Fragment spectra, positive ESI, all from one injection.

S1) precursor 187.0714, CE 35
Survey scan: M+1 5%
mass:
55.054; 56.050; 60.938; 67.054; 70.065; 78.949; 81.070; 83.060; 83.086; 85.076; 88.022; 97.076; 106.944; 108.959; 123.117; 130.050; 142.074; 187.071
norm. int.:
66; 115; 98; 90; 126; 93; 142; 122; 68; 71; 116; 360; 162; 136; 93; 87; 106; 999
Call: Ion formula C7H11N2O4+; adduct and structure open. This ion alone may not settle the call. RT 9.7 min.
Peak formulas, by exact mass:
55.054: C4H7+
56.050: C3H6N+
67.054: C5H7+
70.065: C4H8N+
81.070: C6H9+
83.060: C4H7N2+
83.086: C6H11+
85.076: C4H9N2+
97.076: C5H9N2+ loss of C2H2O4
130.050: C5H8NO3+ loss of C2H3NO
187.071: C7H11N2O4+ precursor

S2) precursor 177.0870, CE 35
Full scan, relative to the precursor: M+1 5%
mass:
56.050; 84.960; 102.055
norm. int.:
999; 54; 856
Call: C6H13N2O4+; most likely C6H12N2O4 as [M+H]+. No structure assigned. RT 9.7 min.
Peak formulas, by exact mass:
56.050: C3H6N+
102.055: C4H8NO2+ loss of C2H5NO2
Ranked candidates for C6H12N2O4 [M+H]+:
Ethylenediaminediacetic acid, O=C(O)CNCCNCC(=O)O, p=0.41
2-[2-aminoethyl(carboxymethyl)amino]acetic acid, NCCN(CC(=O)O)CC(=O)O, p=0.11
not listed, p=0.48

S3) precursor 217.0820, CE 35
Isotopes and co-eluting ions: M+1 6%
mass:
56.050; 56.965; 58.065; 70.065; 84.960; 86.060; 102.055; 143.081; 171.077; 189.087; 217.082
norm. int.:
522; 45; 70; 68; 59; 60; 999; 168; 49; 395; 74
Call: C8H13N2O5+; most likely C8H12N2O5 as [M+H]+. No structure assigned. RT 9.7 min.
Peak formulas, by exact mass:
56.050: C3H6N+
58.065: C3H8N+
70.065: C4H8N+
86.060: C4H8NO+
102.055: C4H8NO2+
143.081: C6H11N2O2+ loss of C2H2O3
171.077: C7H11N2O3+ loss of CH2O2
189.087: C7H13N2O4+ loss of CO
217.082: C8H13N2O5+ precursor
Ranked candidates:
2-[4-(carboxymethyl)-3-oxopiperazin-1-yl]acetic acid, O=C(O)CN1CCN(CC(=O)O)C(=O)C1 as [M+H]+, p=0.29
Ethylenediaminetriacetic acid, O=C(O)CNCCN(CC(=O)O)CC(=O)O as [M+H-H2O]+, p=0.18
not listed, p=0.53

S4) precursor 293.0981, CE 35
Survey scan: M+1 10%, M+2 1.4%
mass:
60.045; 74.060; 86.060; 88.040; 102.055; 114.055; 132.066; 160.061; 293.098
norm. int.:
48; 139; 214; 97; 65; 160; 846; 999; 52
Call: Neutral formula C10H16N2O8 ([M+H]+); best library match EDTA, SMILES O=C(O)CN(CCN(CC(=O)O)CC(=O)O)CC(=O)O. RT 9.7 min.
Peak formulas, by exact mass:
60.045: C2H6NO+
74.060: C3H8NO+
86.060: C4H8NO+
88.040: C3H6NO2+
102.055: C4H8NO2+
114.055: C5H8NO2+
132.066: C5H10NO3+
160.061: C6H10NO4+
293.098: C10H17N2O8+ precursor

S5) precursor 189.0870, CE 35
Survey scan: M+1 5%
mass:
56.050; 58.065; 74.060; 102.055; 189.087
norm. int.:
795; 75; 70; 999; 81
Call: Ion formula C7H13N2O4+; adduct and structure open. RT 9.7 min.
Peak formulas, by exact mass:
56.050: C3H6N+
58.065: C3H8N+
74.060: C3H8NO+
102.055: C4H8NO2+ loss of C3H5NO2
189.087: C7H13N2O4+ precursor

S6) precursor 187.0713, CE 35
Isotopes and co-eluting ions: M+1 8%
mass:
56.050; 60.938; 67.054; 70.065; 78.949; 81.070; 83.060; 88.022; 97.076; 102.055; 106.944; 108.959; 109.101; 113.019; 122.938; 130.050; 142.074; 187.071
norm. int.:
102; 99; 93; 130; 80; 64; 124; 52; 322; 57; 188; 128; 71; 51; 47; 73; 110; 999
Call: Ion formula C7H11N2O4+; adduct and structure open. This ion alone may not settle the call. RT 9.7 min.
Peak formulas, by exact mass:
56.050: C3H6N+
67.054: C5H7+
70.065: C4H8N+
81.070: C6H9+
83.060: C4H7N2+
97.076: C5H9N2+ loss of C2H2O4
102.055: C4H8NO2+ loss of C3H3NO2
130.050: C5H8NO3+ loss of C2H3NO
187.071: C7H11N2O4+ precursor

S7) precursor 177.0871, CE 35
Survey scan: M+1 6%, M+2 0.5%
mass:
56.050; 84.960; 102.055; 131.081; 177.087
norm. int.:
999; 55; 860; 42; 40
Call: C6H13N2O4+; most likely C6H12N2O4 as [M+H]+. No structure assigned. Likely class: Carboxylic acids and derivatives. RT 9.7 min.
Peak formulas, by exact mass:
56.050: C3H6N+
102.055: C4H8NO2+ loss of C2H5NO2
131.081: C5H11N2O2+ loss of CH2O2
177.087: C6H13N2O4+ precursor
Ranked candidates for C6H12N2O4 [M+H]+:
Ethylenediaminediacetic acid, O=C(O)CNCCNCC(=O)O, p=0.41
2-amino-3-(carboxymethylamino)butanoic acid, CC(NCC(=O)O)C(N)C(=O)O, p=0.05
2-amino-4-(carboxymethylamino)butanoic acid, NC(CCNCC(=O)O)C(=O)O (in silico), p=0.03
not listed, p=0.51

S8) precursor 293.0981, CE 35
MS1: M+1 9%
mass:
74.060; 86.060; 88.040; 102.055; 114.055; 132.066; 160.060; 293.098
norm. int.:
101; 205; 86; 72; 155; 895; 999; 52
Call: Level 2: EDTA | C10H16N2O8 | [M+H]+ | O=C(O)CN(CCN(CC(=O)O)CC(=O)O)CC(=O)O. RT 9.7 min.
Peak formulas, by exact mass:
74.060: C3H8NO+
86.060: C4H8NO+
88.040: C3H6NO2+
102.055: C4H8NO2+
114.055: C5H8NO2+
132.066: C5H10NO3+
160.060: C6H10NO4+
293.098: C10H17N2O8+ precursor

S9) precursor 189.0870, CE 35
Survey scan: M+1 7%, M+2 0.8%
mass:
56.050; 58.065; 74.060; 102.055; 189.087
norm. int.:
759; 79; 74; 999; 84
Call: Ion formula C7H13N2O4+; adduct and structure open. RT 9.8 min.
Peak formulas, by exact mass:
56.050: C3H6N+
58.065: C3H8N+
74.060: C3H8NO+
102.055: C4H8NO2+ loss of C3H5NO2
189.087: C7H13N2O4+ precursor

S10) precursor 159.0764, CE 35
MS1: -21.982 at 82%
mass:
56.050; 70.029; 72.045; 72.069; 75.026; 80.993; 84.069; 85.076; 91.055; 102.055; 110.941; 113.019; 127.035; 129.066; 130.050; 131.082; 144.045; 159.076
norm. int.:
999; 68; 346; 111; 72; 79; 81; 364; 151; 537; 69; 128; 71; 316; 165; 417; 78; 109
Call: Ion formula C6H11N2O3+; adduct and structure open. RT 9.8 min.
Peak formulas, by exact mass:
56.050: C3H6N+
70.029: C3H4NO+ loss of C3H7NO2
72.045: C3H6NO+ loss of C3H5NO2
85.076: C4H9N2+ loss of C2H2O3
102.055: C4H8NO2+ loss of C2H3NO
129.066: C5H9N2O2+ loss of CH2O
130.050: C5H8NO3+ loss of CH3N
131.082: C5H11N2O2+ loss of CO
159.076: C6H11N2O3+ precursor
Ranked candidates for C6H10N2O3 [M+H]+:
2-(2-oxopiperazin-1-yl)acetic acid, O=C(O)CN1CCNCC1=O, p=0.13
not listed, p=0.87

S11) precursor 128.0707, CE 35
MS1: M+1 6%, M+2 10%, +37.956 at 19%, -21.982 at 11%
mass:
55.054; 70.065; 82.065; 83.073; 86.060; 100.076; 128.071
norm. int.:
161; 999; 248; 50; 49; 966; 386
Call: Ion formula C6H10NO2+; adduct and structure open. RT 9.8 min.
Peak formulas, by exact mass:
55.054: C4H7+ loss of C2H3NO2
70.065: C4H8N+ loss of C2H2O2
82.065: C5H8N+ loss of CH2O2
86.060: C4H8NO+ loss of C2H2O
100.076: C5H10NO+ loss of CO
128.071: C6H10NO2+ precursor
Ranked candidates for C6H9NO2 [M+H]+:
5,6,7,7a-tetrahydro-3H-pyrrolo[1,2-c][1,3]oxazol-1-one, O=C1OCN2CCCC12, p=0.21
not listed, p=0.79

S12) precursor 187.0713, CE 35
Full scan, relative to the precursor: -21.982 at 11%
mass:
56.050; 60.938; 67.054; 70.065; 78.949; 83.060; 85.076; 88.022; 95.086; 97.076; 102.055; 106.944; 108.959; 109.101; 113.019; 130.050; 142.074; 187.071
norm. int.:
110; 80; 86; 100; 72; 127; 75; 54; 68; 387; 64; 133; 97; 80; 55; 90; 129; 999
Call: Ion formula C7H11N2O4+; adduct and structure open. This ion alone may not settle the call. RT 9.8 min.
Peak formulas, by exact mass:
56.050: C3H6N+
67.054: C5H7+
70.065: C4H8N+
83.060: C4H7N2+
85.076: C4H9N2+
97.076: C5H9N2+ loss of C2H2O4
102.055: C4H8NO2+ loss of C3H3NO2
130.050: C5H8NO3+ loss of C2H3NO
187.071: C7H11N2O4+ precursor

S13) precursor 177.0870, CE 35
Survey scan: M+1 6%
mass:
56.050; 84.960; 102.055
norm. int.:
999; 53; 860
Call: C6H13N2O4+; most likely C6H12N2O4 as [M+H]+. No structure assigned. RT 9.8 min.
Peak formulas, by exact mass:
56.050: C3H6N+
102.055: C4H8NO2+ loss of C2H5NO2
Ranked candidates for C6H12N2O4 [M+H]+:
Ethylenediaminediacetic acid, O=C(O)CNCCNCC(=O)O, p=0.41
2-[2-aminoethyl(carboxymethyl)amino]acetic acid, NCCN(CC(=O)O)CC(=O)O, p=0.11
not listed, p=0.48

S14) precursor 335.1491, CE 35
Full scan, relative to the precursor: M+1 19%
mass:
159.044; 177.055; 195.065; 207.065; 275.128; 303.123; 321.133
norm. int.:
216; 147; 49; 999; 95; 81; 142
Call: Level 2: C18H22O6 | [M+H]+ | COC(=O)CCC(C)=CCc1c(O)c2c(c(C)c1OC)COC2=O. RT 9.8 min.
Peak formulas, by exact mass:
159.044: C10H7O2+
177.055: C10H9O3+
195.065: C10H11O4+
207.065: C11H11O4+
275.128: C16H19O4+ loss of C2H4O2
303.123: C17H19O5+ loss of CH4O
321.133: C17H21O6+ loss of CH2

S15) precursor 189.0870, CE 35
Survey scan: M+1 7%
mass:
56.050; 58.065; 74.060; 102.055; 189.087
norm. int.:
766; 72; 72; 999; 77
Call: Ion formula C7H13N2O4+; adduct and structure open. Likely class: Carboxylic acids and derivatives. RT 9.8 min.
Peak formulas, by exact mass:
56.050: C3H6N+
58.065: C3H8N+
74.060: C3H8NO+
102.055: C4H8NO2+ loss of C3H5NO2
189.087: C7H13N2O4+ precursor

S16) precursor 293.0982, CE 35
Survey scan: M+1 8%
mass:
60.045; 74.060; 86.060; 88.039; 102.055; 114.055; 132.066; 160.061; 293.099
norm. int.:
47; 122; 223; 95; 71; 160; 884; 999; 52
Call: EDTA, C10H16N2O8, [M+H]+, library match (level 2). SMILES N(CCN(CC(=O)O)CC(=O)O)(CC(=O)O)CC(=O)O. RT 9.8 min.
Peak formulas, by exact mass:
60.045: C2H6NO+
74.060: C3H8NO+
86.060: C4H8NO+
88.039: C3H6NO2+
102.055: C4H8NO2+
114.055: C5H8NO2+
132.066: C5H10NO3+
160.061: C6H10NO4+
293.099: C10H17N2O8+ precursor

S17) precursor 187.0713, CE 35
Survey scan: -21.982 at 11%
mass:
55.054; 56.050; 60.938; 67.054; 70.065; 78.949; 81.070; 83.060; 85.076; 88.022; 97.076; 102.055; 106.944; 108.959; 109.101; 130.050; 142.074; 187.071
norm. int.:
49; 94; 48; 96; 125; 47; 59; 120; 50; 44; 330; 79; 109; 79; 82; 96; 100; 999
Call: Ion formula C7H11N2O4+; adduct and structure open. This ion alone may not settle the call. RT 9.8 min.
Peak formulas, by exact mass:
55.054: C4H7+
56.050: C3H6N+
67.054: C5H7+
70.065: C4H8N+
81.070: C6H9+
83.060: C4H7N2+
85.076: C4H9N2+
97.076: C5H9N2+ loss of C2H2O4
102.055: C4H8NO2+ loss of C3H3NO2
130.050: C5H8NO3+ loss of C2H3NO
187.071: C7H11N2O4+ precursor

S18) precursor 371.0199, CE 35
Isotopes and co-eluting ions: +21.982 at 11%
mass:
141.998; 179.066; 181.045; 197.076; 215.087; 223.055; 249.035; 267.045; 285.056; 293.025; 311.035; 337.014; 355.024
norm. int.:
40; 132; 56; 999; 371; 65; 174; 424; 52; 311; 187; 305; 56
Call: Unknown. RT 9.8 min.

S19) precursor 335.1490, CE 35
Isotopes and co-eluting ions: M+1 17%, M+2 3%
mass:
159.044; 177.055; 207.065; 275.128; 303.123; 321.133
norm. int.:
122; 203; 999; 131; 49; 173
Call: [M+H]+ of C18H22O6; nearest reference COC(=O)CCC(C)=CCc1c(O)c2c(c(C)c1OC)COC2=O, or a close isomer. RT 9.9 min.
Peak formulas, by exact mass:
159.044: C10H7O2+
177.055: C10H9O3+
207.065: C11H11O4+
275.128: C16H19O4+ loss of C2H4O2
303.123: C17H19O5+ loss of CH4O
321.133: C17H21O6+ loss of CH2

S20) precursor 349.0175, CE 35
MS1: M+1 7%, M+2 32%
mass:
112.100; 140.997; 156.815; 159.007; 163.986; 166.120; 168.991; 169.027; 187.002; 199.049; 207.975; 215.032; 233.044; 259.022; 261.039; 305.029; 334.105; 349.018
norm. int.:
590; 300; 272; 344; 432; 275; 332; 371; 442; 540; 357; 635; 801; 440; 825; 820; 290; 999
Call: Not annotated. RT 9.9 min.

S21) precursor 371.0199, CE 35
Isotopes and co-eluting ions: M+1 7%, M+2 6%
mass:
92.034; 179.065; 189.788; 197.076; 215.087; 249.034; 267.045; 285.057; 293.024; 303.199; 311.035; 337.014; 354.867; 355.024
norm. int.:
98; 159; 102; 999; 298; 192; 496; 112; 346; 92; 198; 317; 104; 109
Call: No annotation. RT 9.9 min.

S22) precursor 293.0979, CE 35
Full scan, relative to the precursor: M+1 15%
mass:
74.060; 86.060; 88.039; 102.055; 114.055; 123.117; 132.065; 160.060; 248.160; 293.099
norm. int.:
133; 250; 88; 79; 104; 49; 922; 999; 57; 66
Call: [M+H]+, C10H16N2O8, O=C(O)CN(CCN(CC(=O)O)CC(=O)O)CC(=O)O, EDTA [level 2]. RT 10.0 min.
Peak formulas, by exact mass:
74.060: C3H8NO+
86.060: C4H8NO+
88.039: C3H6NO2+
102.055: C4H8NO2+
114.055: C5H8NO2+
132.065: C5H10NO3+
160.060: C6H10NO4+
293.099: C10H17N2O8+ precursor

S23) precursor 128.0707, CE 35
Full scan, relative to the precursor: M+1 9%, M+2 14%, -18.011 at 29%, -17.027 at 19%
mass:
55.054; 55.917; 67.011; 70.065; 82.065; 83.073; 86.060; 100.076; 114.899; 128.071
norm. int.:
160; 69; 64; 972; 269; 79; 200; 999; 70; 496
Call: Ion formula C6H10NO2+; adduct and structure open. RT 10.0 min.
Peak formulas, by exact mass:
55.054: C4H7+ loss of C2H3NO2
70.065: C4H8N+ loss of C2H2O2
82.065: C5H8N+ loss of CH2O2
86.060: C4H8NO+ loss of C2H2O
100.076: C5H10NO+ loss of CO
128.071: C6H10NO2+ precursor
Ranked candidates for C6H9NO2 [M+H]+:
5,6,7,7a-tetrahydro-3H-pyrrolo[1,2-c][1,3]oxazol-1-one, O=C1OCN2CCCC12, p=0.21
not listed, p=0.79

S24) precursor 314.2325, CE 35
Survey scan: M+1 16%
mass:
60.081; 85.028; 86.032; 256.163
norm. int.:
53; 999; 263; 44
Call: Ion formula C17H32NO4+; adduct and structure open. Likely class: Fatty Acyls. RT 10.0 min.
Peak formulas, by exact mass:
60.081: C3H10N+
85.028: C4H5O2+

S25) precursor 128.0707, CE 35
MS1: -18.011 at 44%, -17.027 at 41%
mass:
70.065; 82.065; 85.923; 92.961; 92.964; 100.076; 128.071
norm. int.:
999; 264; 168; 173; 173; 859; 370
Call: Ion formula C6H10NO2+; adduct and structure open. RT 10.1 min.
Peak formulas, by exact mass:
70.065: C4H8N+ loss of C2H2O2
82.065: C5H8N+ loss of CH2O2
100.076: C5H10NO+ loss of CO
128.071: C6H10NO2+ precursor
Ranked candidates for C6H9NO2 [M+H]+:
5,6,7,7a-tetrahydro-3H-pyrrolo[1,2-c][1,3]oxazol-1-one, O=C1OCN2CCCC12, p=0.21
not listed, p=0.79

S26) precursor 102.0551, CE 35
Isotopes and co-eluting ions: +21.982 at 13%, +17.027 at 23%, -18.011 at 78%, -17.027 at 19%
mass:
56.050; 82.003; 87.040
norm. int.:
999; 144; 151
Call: Ion formula C4H8NO2+; adduct and structure open. May be an in-source fragment. RT 10.1 min.
Peak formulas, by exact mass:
56.050: C3H6N+ loss of CH2O2

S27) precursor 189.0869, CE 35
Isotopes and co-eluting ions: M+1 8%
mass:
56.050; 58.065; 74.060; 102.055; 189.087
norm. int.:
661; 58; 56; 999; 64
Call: Ion formula C7H13N2O4+; adduct and structure open. May be an in-source fragment. RT 10.1 min.
Peak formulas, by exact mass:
56.050: C3H6N+
58.065: C3H8N+
74.060: C3H8NO+
102.055: C4H8NO2+ loss of C3H5NO2
189.087: C7H13N2O4+ precursor

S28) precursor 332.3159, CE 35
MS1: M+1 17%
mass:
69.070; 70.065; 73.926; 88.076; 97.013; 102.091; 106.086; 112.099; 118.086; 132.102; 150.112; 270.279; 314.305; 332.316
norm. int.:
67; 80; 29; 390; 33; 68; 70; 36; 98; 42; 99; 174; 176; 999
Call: C19H42NO3+; most likely C19H41NO3 as [M+H]+. No structure assigned. RT 10.2 min.
Peak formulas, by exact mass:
69.070: C5H9+
70.065: C4H8N+
88.076: C4H10NO+
102.091: C5H12NO+
106.086: C4H12NO2+
118.086: C5H12NO2+
132.102: C6H14NO2+
150.112: C6H16NO3+
270.279: C17H36NO+ loss of C2H6O2
314.305: C19H40NO2+ loss of H2O
332.316: C19H42NO3+ precursor
Ranked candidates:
CCCCCCCCCCCCCN(CCO)CCOCCO as [M+H]+ (in silico), p=0.19
tris(2-hydroxyethyl)-tridecylazanium, CCCCCCCCCCCCC[N+](CCO)(CCO)CCO as [M]+, p=0.08
not listed, p=0.73

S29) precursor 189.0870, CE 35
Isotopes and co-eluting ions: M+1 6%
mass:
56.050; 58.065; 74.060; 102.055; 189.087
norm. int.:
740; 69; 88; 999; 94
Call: Ion formula C7H13N2O4+; adduct and structure open. May be an in-source fragment. RT 10.2 min.
Peak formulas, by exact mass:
56.050: C3H6N+
58.065: C3H8N+
74.060: C3H8NO+
102.055: C4H8NO2+ loss of C3H5NO2
189.087: C7H13N2O4+ precursor

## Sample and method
Mass spectrometer: Thermo Orbitrap ID-X tribrid
Study design: Plasma metabolomics of adult COVID-19 patients to find metabolite changes linked to disease severity (non-severe outpatients versus severe hospitalized patients).
Sample metadata: run type: pooled QC; chromatography: Reversed phase; Thermo Accucore C18 (100 2.1mm, 2.6um); material: Blood (plasma)
Title: Metabolomics of COVID patients
